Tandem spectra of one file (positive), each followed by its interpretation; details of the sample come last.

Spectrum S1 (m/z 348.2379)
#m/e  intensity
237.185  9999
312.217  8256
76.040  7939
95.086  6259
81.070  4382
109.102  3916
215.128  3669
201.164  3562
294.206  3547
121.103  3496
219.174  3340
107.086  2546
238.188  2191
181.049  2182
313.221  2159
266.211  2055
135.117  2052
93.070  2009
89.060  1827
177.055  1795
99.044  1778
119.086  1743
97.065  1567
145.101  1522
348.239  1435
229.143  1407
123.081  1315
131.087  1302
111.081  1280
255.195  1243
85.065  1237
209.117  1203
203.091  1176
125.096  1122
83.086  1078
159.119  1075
C17H34NO6+; most likely C17H33NO6 as [M+H]+. No structure assigned. RT 2.6 min.
Peak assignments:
  m/z 76.040 C2H6NO2+
  m/z 81.070 C6H9+
  m/z 83.086 C6H11+
  m/z 85.065 C5H9O+
  m/z 89.060 C4H9O2+
  m/z 93.070 C7H9+
  m/z 95.086 C7H11+
  m/z 97.065 C6H9O+
  m/z 99.044 C5H7O2+
  m/z 107.086 C8H11+
  m/z 109.102 C8H13+
  m/z 111.081 C7H11O+
  m/z 119.086 C9H11+
  m/z 135.117 C10H15+
  m/z 145.101 C11H13+
  m/z 177.055 C10H9O3+ loss of C7H25NO3
  m/z 181.049 C9H9O4+ loss of C8H25NO2
  m/z 201.164 C15H21+ loss of C2H13NO6
  m/z 203.091 C9H15O5+ loss of C8H19NO
  m/z 215.128 C11H19O4+ loss of C6H15NO2
  m/z 219.174 C15H23O+ loss of C2H11NO5
  m/z 229.143 C12H21O4+ loss of C5H13NO2
  m/z 237.185 C15H25O2+ loss of C2H9NO4
  m/z 255.195 C15H27O3+ loss of C2H7NO3
  m/z 266.211 C16H28NO2+ loss of CH6O4
  m/z 294.206 C17H28NO3+ loss of 3 H2O
  m/z 312.217 C17H30NO4+ loss of 2 H2O
  m/z 348.239 C17H34NO6+ (precursor)

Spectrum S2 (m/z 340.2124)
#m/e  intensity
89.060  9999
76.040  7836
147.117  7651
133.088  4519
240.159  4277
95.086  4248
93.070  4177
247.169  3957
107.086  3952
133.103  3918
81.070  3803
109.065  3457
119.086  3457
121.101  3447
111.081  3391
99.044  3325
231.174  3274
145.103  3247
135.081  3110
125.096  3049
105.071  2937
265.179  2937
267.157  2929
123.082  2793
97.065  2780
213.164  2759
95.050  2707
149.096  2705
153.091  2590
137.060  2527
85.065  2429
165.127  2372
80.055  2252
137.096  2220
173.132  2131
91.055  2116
Best ion formula, uncertain: C18H30NO5+. RT 2.6 min.
Peak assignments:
  m/z 76.040 C2H6NO2+
  m/z 81.070 C6H9+
  m/z 85.065 C5H9O+
  m/z 91.055 C7H7+
  m/z 93.070 C7H9+
  m/z 95.050 C6H7O+
  m/z 95.086 C7H11+
  m/z 97.065 C6H9O+
  m/z 99.044 C5H7O2+
  m/z 107.086 C8H11+
  m/z 109.065 C7H9O+
  m/z 111.081 C7H11O+
  m/z 119.086 C9H11+
  m/z 137.060 C8H9O2+
  m/z 137.096 C9H13O+
  m/z 147.117 C11H15+ loss of C7H15NO5
  m/z 149.096 C10H13O+ loss of C8H17NO4
  m/z 153.091 C9H13O2+ loss of C9H17NO3
  m/z 165.127 C11H17O+ loss of C7H13NO4
  m/z 173.132 C13H17+ loss of C5H13NO5
  m/z 213.164 C16H21+ loss of C2H9NO5
  m/z 231.174 C16H23O+ loss of C2H7NO4
  m/z 240.159 C13H22NO3+ loss of C5H8O2
  m/z 247.169 C16H23O2+ loss of C2H7NO3
  m/z 265.179 C16H25O3+ loss of C2H5NO2

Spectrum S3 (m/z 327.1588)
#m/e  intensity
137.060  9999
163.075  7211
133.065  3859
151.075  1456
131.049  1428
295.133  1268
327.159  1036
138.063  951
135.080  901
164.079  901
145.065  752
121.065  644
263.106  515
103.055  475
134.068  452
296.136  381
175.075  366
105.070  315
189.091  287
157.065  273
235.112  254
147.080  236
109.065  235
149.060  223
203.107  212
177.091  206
The ion is C20H23O4+. RT 2.6 min.
Peak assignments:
  m/z 103.055 C8H7+
  m/z 121.065 C8H9O+
  m/z 131.049 C9H7O+ loss of C11H16O3
  m/z 133.065 C9H9O+ loss of C11H14O3
  m/z 137.060 C8H9O2+ loss of C12H14O2
  m/z 145.065 C10H9O+ loss of C10H14O3
  m/z 151.075 C9H11O2+ loss of C11H12O2
  m/z 163.075 C10H11O2+ loss of C10H12O2
  m/z 263.106 C18H15O2+ loss of C2H8O2
  m/z 295.133 C19H19O3+ loss of CH4O
  m/z 327.159 C20H23O4+ (precursor)

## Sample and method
Sample origin: Homo sapiens
MS platform: Q Exactive
Preparation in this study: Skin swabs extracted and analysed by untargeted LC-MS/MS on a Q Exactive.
Material: skin swab
Title: MS Person Group 2
Tags: Human skin, metabolomics, meta-metabolimcs
MassIVE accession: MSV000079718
